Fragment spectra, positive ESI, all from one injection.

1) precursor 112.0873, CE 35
70.0659 ; intensité 182 [C4H8N+ (CH2N2 lost)]
78.0968 ; intensité 72
86.8636 ; intensité 81
95.0610 ; intensité 999 [C5H7N2+ (NH3 lost)]
96.0814 ; intensité 128
112.0873 ; intensité 430 [precursor]
Interpretation: C5H10N3+; most likely C5H9N3 as [M+H]+. No structure assigned. Retention 1039 s.
Candidates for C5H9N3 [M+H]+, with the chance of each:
- Histamine, NCCc1c[nH]cn1 42%
- something else 58%

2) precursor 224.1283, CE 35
58.0046 ; intensité 14
58.0659 ; intensité 74 [C3H8N+]
60.0816 ; intensité 39 [C3H10N+]
62.0306 ; intensité 13
62.0551 ; intensité 14
79.0550 ; intensité 83 [C6H7+]
91.0550 ; intensité 31 [C7H7+]
93.0705 ; intensité 305 [C7H9+]
99.1132 ; intensité 17
119.0495 ; intensité 36 [C8H7O+]
121.0652 ; intensité 230 [C8H9O+]
129.0818 ; intensité 14
142.9576 ; intensité 15
149.0235 ; intensité 27
152.0713 ; intensité 16
165.0550 ; intensité 503 [C9H9O3+ (C3H9N lost)]
167.9939 ; intensité 21
224.1284 ; intensité 999 [precursor]
Interpretation: Composition C12H18NO3+; not identified further. Retention 1039 s.

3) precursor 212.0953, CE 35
53.0241 ; intensité 8
72.0816 ; intensité 28 [C4H10N+]
90.0920 ; intensité 69 [C4H12NO+]
123.0114 ; intensité 66 [C3H7O3S+ (C4H11NO lost)]
168.0692 ; intensité 42 [C5H14NO3S+ (C2H4O lost)]
212.0954 ; intensité 999 [precursor]
Interpretation: Composition C7H18NO4S+; not identified further. Class: Organic sulfonic acids and derivatives. Retention 1041 s.

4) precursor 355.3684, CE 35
67.0208 ; intensité 549
69.0707 ; intensité 916 [C5H9+]
76.0134 ; intensité 604
81.0707 ; intensité 652 [C6H9+]
83.0864 ; intensité 963 [C6H11+]
97.1019 ; intensité 550 [C7H13+]
149.1330 ; intensité 627 [C11H17+]
201.9033 ; intensité 539
220.8802 ; intensité 544
321.3168 ; intensité 649
338.3426 ; intensité 999 [C22H44NO+ (NH3 lost)]
Interpretation: Composition C22H47N2O+; not identified further. Retention 1041 s.

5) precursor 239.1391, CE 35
51.9198 ; intensité 26
56.0503 ; intensité 86 [C3H6N+]
62.0832 ; intensité 24
110.0606 ; intensité 39
124.1123 ; intensité 23
148.1123 ; intensité 75 [C10H14N+ (C2H5NO3 lost)]
149.0961 ; intensité 33
164.1073 ; intensité 37
165.1389 ; intensité 176 [C10H17N2+ (C2H2O3 lost)]
166.1225 ; intensité 71 [C10H16NO+ (C2H3NO2 lost)]
176.1073 ; intensité 115 [C11H14NO+ (CH5NO2 lost)]
179.0817 ; intensité 25
193.1339 ; intensité 999 [C11H17N2O+ (CH2O2 lost)]
194.0849 ; intensité 50
194.1178 ; intensité 49 [C11H16NO2+ (CH3NO lost)]
194.1369 ; intensité 65
205.9587 ; intensité 50
212.1285 ; intensité 186 [C11H18NO3+ (HCN lost)]
221.1288 ; intensité 202 [C12H17N2O2+ (H2O lost)]
239.1393 ; intensité 573 [precursor]
Interpretation: Composition C12H19N2O3+; not identified further. Class: Carboxylic acids and derivatives. Retention 1042 s.

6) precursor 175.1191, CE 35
60.0565 ; intensité 460
61.8912 ; intensité 70
66.8832 ; intensité 76
70.0659 ; intensité 741 [C4H8N+]
72.0817 ; intensité 81 [C4H10N+]
75.8927 ; intensité 67
84.0814 ; intensité 83
88.0224 ; intensité 66
116.0711 ; intensité 659 [C5H10NO2+ from *CCCC(N)C(=O)O]
130.0322 ; intensité 110
130.0978 ; intensité 277 [C5H12N3O+ (CH3NO lost)]
158.0929 ; intensité 230 [C6H12N3O2+ (NH3 lost)]
175.1192 ; intensité 999 [precursor]
Interpretation: C6H14N4O2, seen as [M+H]+. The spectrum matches Arginine, N=C(N)NCCCC(N)C(=O)O (MSI level 2). Class: Carboxylic acids and derivatives. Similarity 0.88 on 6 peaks. Retention 1042 s.

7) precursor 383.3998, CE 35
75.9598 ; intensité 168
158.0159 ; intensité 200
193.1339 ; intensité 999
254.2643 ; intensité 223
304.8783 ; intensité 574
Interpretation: No confident match or formula. Retention 1043 s.

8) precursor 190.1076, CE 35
62.0255 ; intensité 38
62.0325 ; intensité 38
63.0245 ; intensité 39
68.0934 ; intensité 41
70.0660 ; intensité 58 [C4H8N+]
84.0815 ; intensité 66 [C5H10N+]
98.0606 ; intensité 383 [C5H8NO+ (C3H8O3 lost)]
103.9772 ; intensité 38
110.9331 ; intensité 35
116.0710 ; intensité 999 [C5H10NO2+ (C3H6O2 lost)]
141.0957 ; intensité 38
144.1133 ; intensité 121
190.1077 ; intensité 370 [precursor]
Interpretation: Composition C8H16NO4+; not identified further. Class: Carboxylic acids and derivatives. Retention 1043 s.

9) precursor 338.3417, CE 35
55.0551 ; intensité 309 [C4H7+]
57.0707 ; intensité 583 [C4H9+]
67.0550 ; intensité 224 [C5H7+]
69.0707 ; intensité 798 [C5H9+]
71.0863 ; intensité 377 [C5H11+]
81.0706 ; intensité 496 [C6H9+]
83.0862 ; intensité 950 [C6H11+]
85.1018 ; intensité 225 [C6H13+]
86.0607 ; intensité 149 [C4H8NO+]
93.0706 ; intensité 176 [C7H9+]
95.0861 ; intensité 638 [C7H11+]
97.0654 ; intensité 251 [C6H9O+]
97.1018 ; intensité 921 [C7H13+]
100.0762 ; intensité 334 [C5H10NO+]
107.0861 ; intensité 221 [C8H11+]
109.1016 ; intensité 415 [C8H13+]
111.0809 ; intensité 284 [C7H11O+]
111.1173 ; intensité 449 [C8H15+]
114.0918 ; intensité 336 [C6H12NO+]
121.1015 ; intensité 422 [C9H13+]
123.1171 ; intensité 173 [C9H15+]
125.0963 ; intensité 206 [C8H13O+]
125.1328 ; intensité 128 [C9H17+]
128.1073 ; intensité 246 [C7H14NO+]
135.1171 ; intensité 568 [C10H15+]
137.1328 ; intensité 110 [C10H17+]
139.1119 ; intensité 185 [C9H15O+]
142.1229 ; intensité 121 [C8H16NO+]
149.1327 ; intensité 352 [C11H17+]
153.1275 ; intensité 114 [C10H17O+]
156.1387 ; intensité 109 [C9H18NO+]
163.1482 ; intensité 254 [C12H19+]
177.1640 ; intensité 145 [C13H21+]
303.3048 ; intensité 502 [C22H39+ (H2O + NH3 lost)]
321.3155 ; intensité 541 [C22H41O+ (NH3 lost)]
338.3420 ; intensité 999 [precursor]
Interpretation: Composition C22H44NO+; not identified further. Class: Fatty Acyls. Retention 1043 s.

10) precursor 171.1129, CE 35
72.0452 ; intensité 111 [C3H6NO+ (C5H9NO lost)]
83.0861 ; intensité 35 [C6H11+ (C2H4N2O2 lost)]
89.0716 ; intensité 160 [C3H9N2O+ (C5H6O lost)]
125.1077 ; intensité 600 [C7H13N2+ (CH2O2 lost)]
126.0920 ; intensité 19
126.1110 ; intensité 15
153.1020 ; intensité 13
154.0865 ; intensité 20
171.1130 ; intensité 999 [precursor]
Interpretation: C8H15N2O2+; most likely C8H14N2O2 as [M+H]+. No structure assigned. Class: Carboxylic acids and derivatives. Retention 1044 s.

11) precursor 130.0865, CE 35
53.0821 ; intensité 75
60.0452 ; intensité 110 [C2H6NO+ (C4H6O lost)]
66.9103 ; intensité 90
70.0660 ; intensité 203 [C4H8N+ (C2H4O2 lost)]
72.0816 ; intensité 214 [C4H10N+ (C2H2O2 lost)]
74.0972 ; intensité 141 [C4H12N+ (C2O2 lost)]
84.0451 ; intensité 286 [C4H6NO+ (C2H6O lost)]
84.0815 ; intensité 999 [C5H10N+ (CH2O2 lost)]
88.0763 ; intensité 179 [C4H10NO+ (C2H2O lost)]
88.1102 ; intensité 108
88.1128 ; intensité 844
96.9202 ; intensité 68
101.8622 ; intensité 81
130.0865 ; intensité 432 [precursor]
Interpretation: Composition C6H12NO2+; not identified further. Class: Carboxylic acids and derivatives. Retention 1044 s.
Candidates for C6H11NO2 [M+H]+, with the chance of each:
- Pipecolic acid, O=C(O)C1CCCCN1 16%
- something else 84%

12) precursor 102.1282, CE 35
58.0660 ; intensité 41 [C3H8N+ (C3H8 lost)]
72.0816 ; intensité 22 [C4H10N+ (C2H6 lost)]
74.0972 ; intensité 155 [C4H12N+ (C2H4 lost)]
85.0654 ; intensité 7
102.1283 ; intensité 999 [precursor]
Interpretation: C6H16N+; most likely C6H15N as [M+H]+. No structure assigned. Class: Organonitrogen compounds. Retention 1045 s.
Candidates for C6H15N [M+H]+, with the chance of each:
- Triethylamine, CCN(CC)CC 45%
- something else 55%

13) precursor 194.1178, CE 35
58.0660 ; intensité 33
59.0499 ; intensité 45 [C3H7O+]
71.0737 ; intensité 103
72.0816 ; intensité 999 [C4H10N+]
123.0114 ; intensité 563
135.0443 ; intensité 298 [C8H7O2+ (C3H9N lost)]
141.0219 ; intensité 34
147.0805 ; intensité 55 [C10H11O+ (CH5NO lost)]
149.0598 ; intensité 26
163.0391 ; intensité 66
194.1179 ; intensité 488 [precursor]
Interpretation: Composition C11H16NO2+; not identified further. Retention 1045 s.

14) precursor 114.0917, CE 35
62.0941 ; intensité 16
68.0502 ; intensité 23 [C4H6N+ (C2H6O lost)]
69.0706 ; intensité 62 [C5H9+ (CH3NO lost)]
70.0659 ; intensité 59 [C4H8N+ (C2H4O lost)]
72.0816 ; intensité 23 [C4H10N+ (C2H2O lost)]
79.0550 ; intensité 65 [C6H7+ (H2O + NH3 lost)]
86.0973 ; intensité 13 [C5H12N+ (CO lost)]
91.1138 ; intensité 14
96.0815 ; intensité 70 [C6H10N+ (H2O lost)]
97.0653 ; intensité 26 [C6H9O+ (NH3 lost)]
109.1135 ; intensité 14
114.0918 ; intensité 999 [precursor]
Interpretation: Composition C6H12NO+; not identified further. Retention 1048 s.

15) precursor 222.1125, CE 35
56.9197 ; intensité 60
57.0065 ; intensité 50
58.0660 ; intensité 280 [C3H8N+]
63.9050 ; intensité 51
87.0445 ; intensité 70 [C4H7O2+]
91.0548 ; intensité 119 [C7H7+]
119.0495 ; intensité 381 [C8H7O+]
120.0535 ; intensité 44
135.0441 ; intensité 157 [C8H7O2+ (C4H9NO lost)]
147.0318 ; intensité 45 [C8H5NO2+•]
149.0235 ; intensité 155 [C8H5O3+ (C4H11N lost)]
163.0393 ; intensité 290 [C9H7O3+ (C3H9N lost)]
178.1230 ; intensité 390 [C11H16NO+ (CO2 lost)]
222.1129 ; intensité 999 [precursor]
Interpretation: Composition C12H16NO3+; not identified further. Retention 1048 s.
Candidates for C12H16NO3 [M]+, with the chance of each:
- C[N+](C)(C)CC(=O)c1ccc(C(=O)O)cc1 (in silico) 9%
- C[N+](C)(C)C(C(=O)O)C(=O)c1ccccc1 (in silico) 7%
- something else 84%

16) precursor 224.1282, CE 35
58.0660 ; intensité 79 [C3H8N+]
60.0816 ; intensité 52 [C3H10N+]
62.0342 ; intensité 15
62.0524 ; intensité 19
67.8871 ; intensité 18
70.0501 ; intensité 19
79.0550 ; intensité 92 [C6H7+]
79.8857 ; intensité 18
81.9722 ; intensité 21
91.0548 ; intensité 35 [C7H7+]
93.0705 ; intensité 352 [C7H9+]
99.1032 ; intensité 16
106.1448 ; intensité 17
117.8411 ; intensité 18
119.0495 ; intensité 40 [C8H7O+]
121.0652 ; intensité 246 [C8H9O+]
149.0234 ; intensité 23
165.0549 ; intensité 543 [C9H9O3+ (C3H9N lost)]
224.1284 ; intensité 999 [precursor]
Interpretation: Composition C12H18NO3+; not identified further. Retention 1049 s.
Candidates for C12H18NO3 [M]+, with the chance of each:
- tyrosine betaine, C[N+](C)(C)C(Cc1ccc(O)cc1)C(=O)O 10%
- C[N+](C)(C)CC(OC(=O)O)c1ccccc1 (in silico) 5%
- something else 85%

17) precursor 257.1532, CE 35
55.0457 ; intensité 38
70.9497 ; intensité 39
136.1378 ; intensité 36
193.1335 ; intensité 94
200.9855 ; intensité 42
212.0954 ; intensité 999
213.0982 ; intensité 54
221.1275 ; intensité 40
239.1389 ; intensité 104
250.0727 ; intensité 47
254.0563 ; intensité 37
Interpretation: No annotation. Retention 1050 s.

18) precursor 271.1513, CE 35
115.0870 ; intensité 26
125.0713 ; intensité 89 [C6H9N2O+]
152.0821 ; intensité 37
153.0661 ; intensité 197 [C7H9N2O2+]
194.0929 ; intensité 58 [C9H12N3O2+ (CH7N3O lost)]
195.0767 ; intensité 999
196.0807 ; intensité 47
211.1190 ; intensité 42 [C9H15N4O2+ (CH4N2O lost)]
212.1033 ; intensité 399 [C9H14N3O3+ (CH5N3 lost)]
237.0981 ; intensité 64
254.1251 ; intensité 173 [C10H16N5O3+ (NH3 lost)]
271.1515 ; intensité 731 [precursor]
Interpretation: C10H19N6O3+; most likely C10H18N6O3 as [M+H]+. No structure assigned. Class: Carboxylic acids and derivatives. Retention 1051 s.
Candidates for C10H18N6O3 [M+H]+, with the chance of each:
- N=C(N)NCCCC1NC(=O)C(CC(N)=O)NC1=O (in silico) 13%
- something else 87%

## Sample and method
Sample origin: Bacteroides thetaiotaomicron
Mass spectrometer: Thermo Q-Exactive HF
Run details: material: microbial cells; method: HILIC-HRMS; strain: ATCC 29148; time: 24 h; treatment: 13C-labelled inulin tracer; sample source: Bacteroides thetaiotaomicron cells
Data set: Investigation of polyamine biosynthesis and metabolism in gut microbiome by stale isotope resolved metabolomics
